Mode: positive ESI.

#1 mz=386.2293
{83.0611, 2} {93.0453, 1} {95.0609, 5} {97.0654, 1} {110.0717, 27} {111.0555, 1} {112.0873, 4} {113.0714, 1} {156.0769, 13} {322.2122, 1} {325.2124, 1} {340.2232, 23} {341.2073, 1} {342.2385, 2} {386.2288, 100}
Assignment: Level 3: related to the [M+H]+ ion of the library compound, CCCCCC(C)NC(Cc1cnc[nH]1)C(=O)O, with +C5H8O4 (+132.0423 Da). (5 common, 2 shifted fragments) Ion C18H32N3O6+, neutral C18H31N3O6. Retention 172 s.
Peaks:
- 83.0611 = C4H7N2+
- 93.0453 = C5H5N2+
- 95.0609 = C5H7N2+
- 110.0717 = C5H8N3+
- 112.0873 = C5H10N3+
- 156.0769 = C6H10N3O2+
- 340.2232 = C17H30N3O4+ (loss of CH2O2)
- 342.2385 = C17H32N3O4+ (loss of CO2)
- 386.2288 = precursor

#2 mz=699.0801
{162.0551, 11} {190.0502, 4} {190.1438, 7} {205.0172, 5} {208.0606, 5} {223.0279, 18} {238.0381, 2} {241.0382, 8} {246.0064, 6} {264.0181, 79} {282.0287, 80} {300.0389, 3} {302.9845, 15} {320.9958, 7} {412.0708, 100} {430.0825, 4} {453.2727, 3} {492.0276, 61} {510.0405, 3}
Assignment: Not annotated. Retention 173 s.

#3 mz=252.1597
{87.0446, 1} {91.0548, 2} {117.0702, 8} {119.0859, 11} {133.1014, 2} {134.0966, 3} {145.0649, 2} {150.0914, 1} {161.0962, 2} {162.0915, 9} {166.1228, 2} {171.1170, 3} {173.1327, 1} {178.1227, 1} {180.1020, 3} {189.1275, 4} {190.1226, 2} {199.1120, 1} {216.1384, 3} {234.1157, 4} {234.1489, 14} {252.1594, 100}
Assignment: Composition C14H22NO3+; not identified further. Retention 174 s.
Peaks:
- 87.0446 = C4H7O2+ (loss of C10H15NO)
- 91.0548 = C7H7+ (loss of C7H15NO3)
- 117.0702 = C9H9+ (loss of C5H13NO3)
- 119.0859 = C9H11+ (loss of C5H11NO3)
- 133.1014 = C10H13+ (loss of C4H9NO3)
- 134.0966 = C9H12N+ (loss of C5H10O3)
- 150.0914 = C9H12NO+ (loss of C5H10O2)
- 161.0962 = C11H13O+ (loss of C3H9NO2)
- 162.0915 = C10H12NO+ (loss of C4H10O2)
- 166.1228 = C10H16NO+ (loss of C4H6O2)
- 171.1170 = C13H15+ (loss of CH7NO3)
- 173.1327 = C13H17+ (loss of CH5NO3)
- 178.1227 = C11H16NO+ (loss of C3H6O2)
- 180.1020 = C10H14NO2+ (loss of C4H8O)
- 189.1275 = C13H17O+ (loss of CH5NO2)
- 190.1226 = C12H16NO+ (loss of C2H6O2)
- 199.1120 = C14H15O+ (loss of 2 H2O + NH3)
- 216.1384 = C14H18NO+ (loss of 2 H2O)
- 234.1489 = C14H20NO2+ (loss of H2O)
- 252.1594 = precursor

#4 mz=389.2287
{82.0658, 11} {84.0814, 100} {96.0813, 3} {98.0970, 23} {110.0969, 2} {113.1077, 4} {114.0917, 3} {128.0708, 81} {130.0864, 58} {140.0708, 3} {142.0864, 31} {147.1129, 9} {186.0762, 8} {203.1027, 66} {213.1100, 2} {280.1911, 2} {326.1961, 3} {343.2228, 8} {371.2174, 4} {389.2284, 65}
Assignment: C18H33N2O7+; most likely C18H32N2O7 as [M+H]+. No structure assigned. Likely class: Carboxylic acids and derivatives. Retention 176 s.
Peaks:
- 82.0658 = C5H8N+
- 84.0814 = C5H10N+
- 98.0970 = C6H12N+
- 128.0708 = C6H10NO2+
- 130.0864 = C6H12NO2+
- 142.0864 = C7H12NO2+
- 147.1129 = C6H15N2O2+
- 186.0762 = C8H12NO4+
- 203.1027 = C8H15N2O4+ (loss of C10H18O3)
- 343.2228 = C17H31N2O5+ (loss of CH2O2)
- 389.2284 = precursor

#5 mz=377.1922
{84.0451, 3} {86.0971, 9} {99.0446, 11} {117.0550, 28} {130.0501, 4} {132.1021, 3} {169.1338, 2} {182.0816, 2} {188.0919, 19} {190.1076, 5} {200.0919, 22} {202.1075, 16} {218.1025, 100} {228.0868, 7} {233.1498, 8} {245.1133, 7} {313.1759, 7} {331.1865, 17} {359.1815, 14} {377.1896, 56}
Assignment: No confident match or formula. Retention 180 s.

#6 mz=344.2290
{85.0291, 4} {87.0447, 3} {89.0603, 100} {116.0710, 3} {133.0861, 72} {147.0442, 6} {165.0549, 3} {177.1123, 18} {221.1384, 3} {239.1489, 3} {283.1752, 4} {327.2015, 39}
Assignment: Best structure, with high confidence: heptaethylene glycol, OCCOCCOCCOCCOCCOCCOCCO (C14H30O8, [M+NH4]+). Likely class: Organooxygen compounds. Retention 188 s.
Chance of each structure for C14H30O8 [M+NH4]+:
- 96% heptaethylene glycol, OCCOCCOCCOCCOCCOCCOCCO
- 4% other
Peaks:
- 89.0603 = C4H9O2+ from *CCOCCO
- 133.0861 = C6H13O3+ from *CCOCCOCCO
- 147.0442 = C9H7O2+ (loss of C5H27NO6)
- 177.1123 = C8H17O4+ from *CCOCCOCCOCCO
- 327.2015 = C14H31O8+ (loss of NH3)

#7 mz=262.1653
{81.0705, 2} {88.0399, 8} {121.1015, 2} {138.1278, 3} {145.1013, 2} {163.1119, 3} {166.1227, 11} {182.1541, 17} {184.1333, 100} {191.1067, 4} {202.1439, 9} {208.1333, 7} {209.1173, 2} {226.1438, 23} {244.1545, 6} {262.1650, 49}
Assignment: Composition C12H24NO5+; not identified further. Retention 189 s.
Peaks:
- 88.0399 = C3H6NO2+ (loss of C9H18O3)
- 166.1227 = C10H16NO+ (loss of C2H8O4)
- 182.1541 = C11H20NO+ (loss of CH4O4)
- 184.1333 = C10H18NO2+ (loss of C2H6O3)
- 191.1067 = C12H15O2+ (loss of H9NO3)
- 202.1439 = C10H20NO3+ (loss of C2H4O2)
- 208.1333 = C12H18NO2+ (loss of 3 H2O)
- 226.1438 = C12H20NO3+ (loss of 2 H2O)
- 244.1545 = C12H22NO4+ (loss of H2O)
- 262.1650 = precursor

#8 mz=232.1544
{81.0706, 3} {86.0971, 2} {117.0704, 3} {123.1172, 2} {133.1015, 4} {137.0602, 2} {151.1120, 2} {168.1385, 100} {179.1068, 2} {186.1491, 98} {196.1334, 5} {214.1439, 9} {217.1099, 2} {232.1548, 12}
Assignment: Composition C11H22NO4+; not identified further. Likely class: Carboxylic acids and derivatives. Retention 200 s.
Peaks:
- 133.1015 = C10H13+ (loss of CH9NO4)
- 168.1385 = C10H18NO+ (loss of CH2O2 + H2O)
- 186.1491 = C10H20NO2+ (loss of CH2O2)
- 196.1334 = C11H18NO2+ (loss of 2 H2O)
- 214.1439 = C11H20NO3+ (loss of H2O)
- 232.1548 = precursor

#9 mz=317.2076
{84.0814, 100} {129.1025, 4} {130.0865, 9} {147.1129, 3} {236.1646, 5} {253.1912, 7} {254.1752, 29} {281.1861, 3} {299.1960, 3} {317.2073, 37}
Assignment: C15H29N2O5+; most likely C15H28N2O5 as [M+H]+. No structure assigned. Likely class: Carboxylic acids and derivatives. Retention 202 s.
Chance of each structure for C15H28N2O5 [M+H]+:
- 34% 9-[[(5S)-5-amino-5-carboxypentyl]amino]-9-oxononanoic acid, NC(CCCCNC(=O)CCCCCCCC(=O)O)C(=O)O
- 13% 9-[[(1S)-5-amino-1-carboxypentyl]amino]-9-oxononanoic acid, NCCCCC(NC(=O)CCCCCCCC(=O)O)C(=O)O (in silico)
- 53% other
Peaks:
- 84.0814 = C5H10N+
- 129.1025 = C6H13N2O+ (loss of C9H16O4)
- 130.0865 = C6H12NO2+ (loss of C9H17NO3)
- 236.1646 = C14H22NO2+ (loss of CH7NO3)
- 253.1912 = C14H25N2O2+ (loss of CH2O2 + H2O)
- 254.1752 = C14H24NO3+ (loss of CH5NO2)
- 317.2073 = precursor

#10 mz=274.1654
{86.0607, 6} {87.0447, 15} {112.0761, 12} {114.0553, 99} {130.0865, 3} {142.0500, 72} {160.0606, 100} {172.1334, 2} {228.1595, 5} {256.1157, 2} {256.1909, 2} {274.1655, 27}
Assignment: C13H24NO5+; most likely C13H23NO5 as [M+H]+. No structure assigned. Retention 208 s.
Chance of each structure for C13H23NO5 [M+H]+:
- 21% CCCCCC(=O)CC(NCCCC(=O)O)C(=O)O (in silico)
- 79% other
Peaks:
- 86.0607 = C4H8NO+ (loss of C9H16O4)
- 87.0447 = C4H7O2+ (loss of C9H17NO3)
- 112.0761 = C6H10NO+ (loss of C7H14O4)
- 114.0553 = C5H8NO2+ (loss of C8H16O3)
- 142.0500 = C6H8NO3+ (loss of C7H16O2)
- 160.0606 = C6H10NO4+ (loss of C7H14O)
- 228.1595 = C12H22NO3+ (loss of CH2O2)
- 274.1655 = precursor

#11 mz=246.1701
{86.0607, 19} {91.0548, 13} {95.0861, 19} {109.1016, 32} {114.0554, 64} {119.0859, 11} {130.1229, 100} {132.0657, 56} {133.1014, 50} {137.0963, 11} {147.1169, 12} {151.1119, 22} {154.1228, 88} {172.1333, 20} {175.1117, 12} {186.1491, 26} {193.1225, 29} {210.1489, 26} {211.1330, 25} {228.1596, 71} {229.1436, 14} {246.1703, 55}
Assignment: Composition C12H24NO4+; not identified further. Retention 208 s.
Peaks:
- 86.0607 = C4H8NO+ (loss of C8H16O3)
- 91.0548 = C7H7+ (loss of C5H17NO4)
- 95.0861 = C7H11+ (loss of C5H13NO4)
- 109.1016 = C8H13+ (loss of C4H11NO4)
- 114.0554 = C5H8NO2+ (loss of C7H16O2)
- 119.0859 = C9H11+ (loss of C3H13NO4)
- 130.1229 = C7H16NO+ (loss of C5H8O3)
- 132.0657 = C5H10NO3+ (loss of C7H14O)
- 133.1014 = C10H13+ (loss of C2H11NO4)
- 137.0963 = C9H13O+ (loss of C3H11NO3)
- 147.1169 = C11H15+ (loss of CH9NO4)
- 151.1119 = C10H15O+ (loss of C2H9NO3)
- 154.1228 = C9H16NO+ (loss of C3H8O3)
- 172.1333 = C9H18NO2+ (loss of C3H6O2)
- 175.1117 = C12H15O+ (loss of H9NO3)
- 186.1491 = C10H20NO2+ (loss of C2H4O2)
- 193.1225 = C12H17O2+ (loss of 2 H2O + NH3)
- 210.1489 = C12H20NO2+ (loss of 2 H2O)
- 211.1330 = C12H19O3+ (loss of H2O + NH3)
- 228.1596 = C12H22NO3+ (loss of H2O)
- 229.1436 = C12H21O4+ (loss of NH3)
- 246.1703 = precursor

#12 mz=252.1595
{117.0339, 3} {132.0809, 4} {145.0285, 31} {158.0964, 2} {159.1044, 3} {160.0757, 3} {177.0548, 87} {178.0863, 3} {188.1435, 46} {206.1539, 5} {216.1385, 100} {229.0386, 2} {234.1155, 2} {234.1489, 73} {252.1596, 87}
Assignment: Composition C14H22NO3+; not identified further. This ion alone may not settle the call. Retention 209 s.
Peaks:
- 188.1435 = C13H18N+ (loss of CH2O2 + H2O)
- 206.1539 = C13H20NO+ (loss of CH2O2)
- 216.1385 = C14H18NO+ (loss of 2 H2O)
- 234.1489 = C14H20NO2+ (loss of H2O)
- 252.1596 = precursor

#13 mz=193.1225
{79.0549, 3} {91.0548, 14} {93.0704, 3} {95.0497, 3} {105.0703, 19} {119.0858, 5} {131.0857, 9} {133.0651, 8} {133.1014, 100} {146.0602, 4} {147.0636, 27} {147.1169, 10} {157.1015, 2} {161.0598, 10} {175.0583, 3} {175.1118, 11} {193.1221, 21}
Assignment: Composition C12H17O2+; not identified further. Possibly an in-source product of scan 11. Retention 211 s.
Peaks:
- 91.0548 = C7H7+ (loss of C5H10O2)
- 105.0703 = C8H9+ (loss of C4H8O2)
- 119.0858 = C9H11+ (loss of C3H6O2)
- 131.0857 = C10H11+ (loss of C2H6O2)
- 133.0651 = C9H9O+ (loss of C3H8O)
- 133.1014 = C10H13+ (loss of C2H4O2)
- 147.1169 = C11H15+ (loss of CH2O2)
- 175.1118 = C12H15O+ (loss of H2O)
- 193.1221 = precursor

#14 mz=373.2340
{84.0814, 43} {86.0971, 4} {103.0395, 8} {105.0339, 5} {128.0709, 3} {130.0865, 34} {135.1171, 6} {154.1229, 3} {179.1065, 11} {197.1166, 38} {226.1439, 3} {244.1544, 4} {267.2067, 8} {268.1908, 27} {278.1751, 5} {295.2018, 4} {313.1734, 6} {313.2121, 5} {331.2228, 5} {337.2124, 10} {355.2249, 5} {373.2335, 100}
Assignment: C18H33N2O6+; most likely C18H32N2O6 as [M+H]+. No structure assigned. Retention 212 s.
Peaks:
- 84.0814 = C5H10N+
- 86.0971 = C5H12N+
- 103.0395 = C4H7O3+
- 105.0339 = C7H5O+
- 128.0709 = C6H10NO2+
- 130.0865 = C6H12NO2+
- 135.1171 = C10H15+
- 154.1229 = C9H16NO+
- 179.1065 = C11H15O2+ (loss of C7H18N2O4)
- 226.1439 = C12H20NO3+ (loss of C6H13NO3)
- 244.1544 = C12H22NO4+ (loss of C6H11NO2)
- 267.2067 = C15H27N2O2+ (loss of C3H6O4)
- 268.1908 = C15H26NO3+ (loss of C3H7NO3)
- 278.1751 = C16H24NO3+ (loss of C2H9NO3)
- 295.2018 = C16H27N2O3+ (loss of C2H6O3)
- 313.2121 = C16H29N2O4+ (loss of C2H4O2)
- 331.2228 = C16H31N2O5+ (loss of C2H2O)
- 337.2124 = C18H29N2O4+ (loss of 2 H2O)
- 355.2249 = C18H31N2O5+ (loss of H2O)
- 373.2335 = precursor

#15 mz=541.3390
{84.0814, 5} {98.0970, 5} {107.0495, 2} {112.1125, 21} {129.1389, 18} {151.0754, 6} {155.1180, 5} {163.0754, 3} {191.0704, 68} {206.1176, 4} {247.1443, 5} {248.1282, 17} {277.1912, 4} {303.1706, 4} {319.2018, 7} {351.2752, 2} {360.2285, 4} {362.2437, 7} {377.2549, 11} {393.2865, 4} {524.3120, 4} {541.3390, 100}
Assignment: C30H45N4O5+; most likely C30H44N4O5 as [M+H]+. No structure assigned. Retention 213 s.
Peaks:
- 84.0814 = C5H10N+
- 98.0970 = C6H12N+
- 112.1125 = C7H14N+
- 129.1389 = C7H17N2+
- 151.0754 = C9H11O2+
- 155.1180 = C8H15N2O+
- 163.0754 = C10H11O2+
- 191.0704 = C11H11O3+
- 206.1176 = C12H16NO2+
- 247.1443 = C14H19N2O2+
- 248.1282 = C14H18NO3+
- 277.1912 = C16H25N2O2+
- 303.1706 = C17H23N2O3+
- 319.2018 = C18H27N2O3+
- 360.2285 = C20H30N3O3+ (loss of C10H15NO2)
- 362.2437 = C20H32N3O3+ (loss of C10H13NO2)
- 377.2549 = C20H33N4O3+ (loss of C10H12O2)
- 393.2865 = C21H37N4O3+ (loss of C9H8O2)
- 524.3120 = C30H42N3O5+ (loss of NH3)
- 541.3390 = precursor

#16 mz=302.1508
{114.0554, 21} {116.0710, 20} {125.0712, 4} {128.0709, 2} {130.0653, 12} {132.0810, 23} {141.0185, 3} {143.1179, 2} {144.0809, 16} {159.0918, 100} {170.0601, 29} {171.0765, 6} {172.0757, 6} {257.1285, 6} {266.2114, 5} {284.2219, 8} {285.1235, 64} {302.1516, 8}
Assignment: Tentative: trp-pro (C16H19N3O3, [M+H]+), NC(Cc1c[nH]c2ccccc12)C(=O)N1CCCC1C(=O)O, or a close isomer. Class: Carboxylic acids and derivatives. Retention 213 s.
Peaks:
- 132.0810 = C9H10N+ (loss of C7H10N2O3)
- 144.0809 = C10H10N+ (loss of C6H10N2O3)
- 159.0918 = C10H11N2+ (loss of C6H9NO3)
- 170.0601 = C11H8NO+ (loss of C5H12N2O2)
- 257.1285 = C15H17N2O2+ (loss of CH3NO)
- 285.1235 = C16H17N2O3+ (loss of NH3)
- 302.1516 = precursor

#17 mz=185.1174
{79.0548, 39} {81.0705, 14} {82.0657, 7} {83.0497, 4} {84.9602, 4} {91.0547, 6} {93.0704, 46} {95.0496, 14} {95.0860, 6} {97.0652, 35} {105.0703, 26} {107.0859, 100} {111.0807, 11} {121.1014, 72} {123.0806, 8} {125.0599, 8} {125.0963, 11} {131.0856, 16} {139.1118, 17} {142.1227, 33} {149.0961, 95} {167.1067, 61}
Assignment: C10H17O3+; most likely C10H16O3 as [M+H]+. No structure assigned. Retention 214 s.
Chance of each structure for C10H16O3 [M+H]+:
- 16% 3-isopropenyl-6-oxoheptanoic acid, C=C(C)C(CCC(C)=O)CC(=O)O
- 8% CC(=O)CCCCC1CCC(=O)O1 (in silico)
- 76% other
Peaks:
- 79.0548 = C6H7+ (loss of C4H10O3)
- 81.0705 = C6H9+ (loss of C4H8O3)
- 83.0497 = C5H7O+ (loss of C5H10O2)
- 91.0547 = C7H7+ (loss of C3H10O3)
- 93.0704 = C7H9+ (loss of C3H8O3)
- 95.0496 = C6H7O+ (loss of C4H10O2)
- 95.0860 = C7H11+ (loss of C3H6O3)
- 97.0652 = C6H9O+ (loss of C4H8O2)
- 105.0703 = C8H9+ (loss of C2H8O3)
- 107.0859 = C8H11+ (loss of C2H6O3)
- 111.0807 = C7H11O+ (loss of C3H6O2)
- 121.1014 = C9H13+ (loss of CH2O2 + H2O)
- 123.0806 = C8H11O+ (loss of C2H6O2)
- 125.0599 = C7H9O2+ (loss of C3H8O)
- 125.0963 = C8H13O+ (loss of C2H4O2)
- 131.0856 = C10H11+ (loss of 3 H2O)
- 139.1118 = C9H15O+ (loss of CH2O2)
- 149.0961 = C10H13O+ (loss of 2 H2O)
- 167.1067 = C10H15O2+ (loss of H2O)

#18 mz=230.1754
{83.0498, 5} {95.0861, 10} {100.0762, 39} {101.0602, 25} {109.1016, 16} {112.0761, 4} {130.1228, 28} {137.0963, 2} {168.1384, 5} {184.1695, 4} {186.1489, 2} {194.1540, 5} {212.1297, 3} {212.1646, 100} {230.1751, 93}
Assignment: Composition C12H24NO3+; not identified further. Retention 215 s.
Peaks:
- 83.0498 = C5H7O+ (loss of C7H17NO2)
- 95.0861 = C7H11+ (loss of C5H13NO3)
- 100.0762 = C5H10NO+ (loss of C7H14O2)
- 101.0602 = C5H9O2+ (loss of C7H15NO)
- 109.1016 = C8H13+ (loss of C4H11NO3)
- 112.0761 = C6H10NO+ (loss of C6H14O2)
- 130.1228 = C7H16NO+ (loss of C5H8O2)
- 168.1384 = C10H18NO+ (loss of C2H6O2)
- 194.1540 = C12H20NO+ (loss of 2 H2O)
- 212.1646 = C12H22NO2+ (loss of H2O)
- 230.1751 = precursor

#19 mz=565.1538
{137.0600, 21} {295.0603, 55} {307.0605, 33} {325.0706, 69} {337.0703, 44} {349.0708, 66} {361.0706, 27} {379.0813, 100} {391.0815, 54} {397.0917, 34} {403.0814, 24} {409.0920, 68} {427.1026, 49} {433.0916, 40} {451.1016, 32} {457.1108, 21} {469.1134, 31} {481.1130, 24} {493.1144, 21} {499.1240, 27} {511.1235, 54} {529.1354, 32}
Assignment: Neutral formula C26H28O14 ([M+H]+); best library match Isoschaftoside, SMILES O=c1cc(-c2ccc(O)cc2)oc2c(C3OC(CO)C(O)C(O)C3O)c(O)c(C3OCC(O)C(O)C3O)c(O)c12. The isomer Schaftoside (O=c1cc(-c2ccc(O)cc2)oc2c(C3OCC(O)C(O)C3O)c(O)c(C3OC(CO)C(O)C(O)C3O)c(O)c12) fits about as well. Retention 224 s.
Peaks:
- 295.0603 = C17H11O5+
- 307.0605 = C18H11O5+
- 325.0706 = C18H13O6+
- 337.0703 = C19H13O6+
- 397.0917 = C21H17O8+ (loss of C5H12O6)
- 403.0814 = C23H15O7+ (loss of C3H14O7)
- 427.1026 = C22H19O9+ (loss of C4H10O5)
- 433.0916 = C24H17O8+ (loss of C2H12O6)
- 469.1134 = C24H21O10+ (loss of C2H8O4)
- 481.1130 = C25H21O10+ (loss of CH8O4)
- 493.1144 = C26H21O10+ (loss of H8O4)
- 499.1240 = C25H23O11+ (loss of CH6O3)
- 511.1235 = C26H23O11+ (loss of 3 H2O)
- 529.1354 = C26H25O12+ (loss of 2 H2O)

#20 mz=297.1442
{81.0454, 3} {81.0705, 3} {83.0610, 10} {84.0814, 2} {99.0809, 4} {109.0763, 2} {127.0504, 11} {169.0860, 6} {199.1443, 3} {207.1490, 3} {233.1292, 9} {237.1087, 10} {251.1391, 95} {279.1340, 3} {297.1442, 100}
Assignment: C14H21N2O5+; most likely C14H20N2O5 as [M+H]+. No structure assigned. Likely class: Carboxylic acids and derivatives. Retention 225 s.
Peaks:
- 83.0610 = C4H7N2+
- 99.0809 = C6H11O+ (loss of C8H10N2O4)
- 127.0504 = C5H7N2O2+ (loss of C9H14O3)
- 169.0860 = C9H13O3+ (loss of C5H8N2O2)
- 233.1292 = C13H17N2O2+ (loss of CH2O2 + H2O)
- 251.1391 = C13H19N2O3+ (loss of CH2O2)
- 297.1442 = precursor

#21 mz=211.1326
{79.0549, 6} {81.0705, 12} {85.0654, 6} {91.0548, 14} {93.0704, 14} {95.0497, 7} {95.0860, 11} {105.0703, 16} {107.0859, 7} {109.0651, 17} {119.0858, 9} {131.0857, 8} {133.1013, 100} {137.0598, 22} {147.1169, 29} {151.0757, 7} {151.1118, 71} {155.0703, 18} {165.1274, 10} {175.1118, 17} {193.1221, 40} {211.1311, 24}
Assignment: Putatively Jasmonic acid (C12H18O3, [M+H]+): CCC=CCC1C(=O)CCC1CC(=O)O. Retention 227 s.
Peaks:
- 79.0549 = C6H7+ (loss of C6H12O3)
- 81.0705 = C6H9+ (loss of C6H10O3)
- 85.0654 = C5H9O+ (loss of C7H10O2)
- 91.0548 = C7H7+ (loss of C5H12O3)
- 93.0704 = C7H9+ (loss of C5H10O3)
- 95.0497 = C6H7O+ (loss of C6H12O2)
- 95.0860 = C7H11+ (loss of C5H8O3)
- 105.0703 = C8H9+ (loss of C4H10O3)
- 107.0859 = C8H11+ (loss of C4H8O3)
- 109.0651 = C7H9O+ (loss of C5H10O2)
- 119.0858 = C9H11+ (loss of C3H8O3)
- 131.0857 = C10H11+ (loss of C2H8O3)
- 133.1013 = C10H13+ (loss of C2H6O3)
- 137.0598 = C8H9O2+ (loss of C4H10O)
- 147.1169 = C11H15+ (loss of CH2O2 + H2O)
- 151.0757 = C9H11O2+ (loss of C3H8O)
- 151.1118 = C10H15O+ from *C1CCC(=O)C1CC=CCC
- 155.0703 = C8H11O3+ from *CC1C(=O)CCC1CC(=O)O
- 165.1274 = C11H17O+ (loss of CH2O2)
- 175.1118 = C12H15O+ (loss of 2 H2O)
- 193.1221 = C12H17O2+ (loss of H2O)
- 211.1311 = precursor

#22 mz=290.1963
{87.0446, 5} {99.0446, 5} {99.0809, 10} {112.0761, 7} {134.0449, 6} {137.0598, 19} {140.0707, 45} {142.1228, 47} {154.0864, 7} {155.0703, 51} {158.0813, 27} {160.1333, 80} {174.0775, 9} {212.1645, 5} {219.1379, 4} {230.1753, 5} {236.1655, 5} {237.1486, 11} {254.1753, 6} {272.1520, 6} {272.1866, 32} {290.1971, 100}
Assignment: C14H28NO5+; most likely C14H27NO5 as [M+H]+. No structure assigned. Retention 227 s.
Peaks:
- 87.0446 = C4H7O2+
- 99.0446 = C5H7O2+ (loss of C9H21NO3)
- 99.0809 = C6H11O+ (loss of C8H17NO4)
- 112.0761 = C6H10NO+ (loss of C8H18O4)
- 134.0449 = C4H8NO4+ (loss of C10H20O)
- 137.0598 = C8H9O2+ (loss of C6H19NO3)
- 140.0707 = C7H10NO2+ (loss of C7H18O3)
- 142.1228 = C8H16NO+ (loss of C6H12O4)
- 154.0864 = C8H12NO2+ (loss of C6H16O3)
- 155.0703 = C8H11O3+ (loss of C6H17NO2)
- 158.0813 = C7H12NO3+ (loss of C7H16O2)
- 160.1333 = C8H18NO2+ (loss of C6H10O3)
- 212.1645 = C12H22NO2+ (loss of C2H6O3)
- 219.1379 = C14H19O2+ (loss of H9NO3)
- 230.1753 = C12H24NO3+ (loss of C2H4O2)
- 236.1655 = C14H22NO2+ (loss of 3 H2O)
- 237.1486 = C14H21O3+ (loss of 2 H2O + NH3)
- 254.1753 = C14H24NO3+ (loss of 2 H2O)
- 272.1866 = C14H26NO4+ (loss of H2O)
- 290.1971 = precursor

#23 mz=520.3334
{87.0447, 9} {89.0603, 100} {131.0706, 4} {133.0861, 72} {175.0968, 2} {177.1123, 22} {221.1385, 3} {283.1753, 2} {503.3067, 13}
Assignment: Level 2: undecaethylene glycol | C22H46O12 | [M+NH4]+ | OCCOCCOCCOCCOCCOCCOCCOCCOCCOCCOCCO. Compound class: Organooxygen compounds. Retention 235 s.
Peaks:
- 87.0447 = C4H7O2+
- 89.0603 = C4H9O2+ from *CCOCCO
- 131.0706 = C6H11O3+
- 133.0861 = C6H13O3+ from *CCOCCOCCO
- 175.0968 = C8H15O4+
- 177.1123 = C8H17O4+ from *CCOCCOCCOCCO
- 221.1385 = C10H21O5+ from *CCOCCOCCOCCOCCO
- 503.3067 = C22H47O12+ (loss of NH3)

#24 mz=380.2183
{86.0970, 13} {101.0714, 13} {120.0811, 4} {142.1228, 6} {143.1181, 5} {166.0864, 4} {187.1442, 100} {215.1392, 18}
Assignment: C19H30N3O5+; most likely C19H29N3O5 as [M+H]+. No structure assigned. Likely class: Polypeptides. Retention 238 s.
Chance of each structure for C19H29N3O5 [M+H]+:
- 44% Thr-Ile-Phe, CCC(C)C(NC(=O)C(N)C(C)O)C(=O)NC(Cc1ccccc1)C(=O)O
- 7% Thr-Leu-Phe, CC(C)CC(NC(=O)C(N)C(C)O)C(=O)NC(Cc1ccccc1)C(=O)O
- 49% other
Peaks:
- 86.0970 = C5H12N+
- 101.0714 = C4H9N2O+
- 142.1228 = C8H16NO+
- 143.1181 = C7H15N2O+
- 187.1442 = C9H19N2O2+ (loss of C10H11NO3)
- 215.1392 = C10H19N2O3+ (loss of C9H11NO2)

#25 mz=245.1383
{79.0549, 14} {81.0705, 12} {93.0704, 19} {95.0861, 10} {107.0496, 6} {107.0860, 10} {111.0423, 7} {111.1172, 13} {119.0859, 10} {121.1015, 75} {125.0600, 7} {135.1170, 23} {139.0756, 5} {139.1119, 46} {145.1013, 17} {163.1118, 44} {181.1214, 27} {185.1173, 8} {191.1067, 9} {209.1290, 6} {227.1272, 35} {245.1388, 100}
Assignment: C12H21O5+; most likely C12H20O5 as [M+H]+. No structure assigned. Retention 238 s.
Chance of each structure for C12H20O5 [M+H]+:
- 6% Pandangolide 1a, CC1CCCCCC(O)C(=O)C(O)CC(=O)O1
- 5% 6-[5-(carboxymethyl)oxolan-2-yl]hexanoic acid, O=C(O)CCCCCC1CCC(CC(=O)O)O1
- 3% O=C(O)CCCCCCCC1OC(=O)CC1O
- 86% other
Peaks:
- 79.0549 = C6H7+ (loss of C6H14O5)
- 81.0705 = C6H9+ (loss of C6H12O5)
- 93.0704 = C7H9+ (loss of C5H12O5)
- 95.0861 = C7H11+ (loss of C5H10O5)
- 107.0496 = C7H7O+ (loss of C5H14O4)
- 107.0860 = C8H11+ (loss of C4H10O5)
- 111.1172 = C8H15+ (loss of C4H6O5)
- 119.0859 = C9H11+ (loss of C3H10O5)
- 121.1015 = C9H13+ (loss of C3H8O5)
- 125.0600 = C7H9O2+ (loss of C5H12O3)
- 135.1170 = C10H15+ (loss of C2H6O5)
- 139.0756 = C8H11O2+ (loss of C4H10O3)
- 139.1119 = C9H15O+ (loss of C3H6O4)
- 145.1013 = C11H13+ (loss of CH8O5)
- 163.1118 = C11H15O+ (loss of CH6O4)
- 185.1173 = C10H17O3+ (loss of C2H4O2)
- 191.1067 = C12H15O2+ (loss of 3 H2O)
- 245.1388 = precursor

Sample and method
Species: Mus musculus
Mass spectrometer: Q Exactive
Study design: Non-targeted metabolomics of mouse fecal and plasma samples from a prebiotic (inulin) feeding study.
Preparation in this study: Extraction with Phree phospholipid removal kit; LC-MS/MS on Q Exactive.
Treatment: inulin prebiotic
Extract: Phree phospholipid removal kit
Project: Plasma and Fecal Samples
Repository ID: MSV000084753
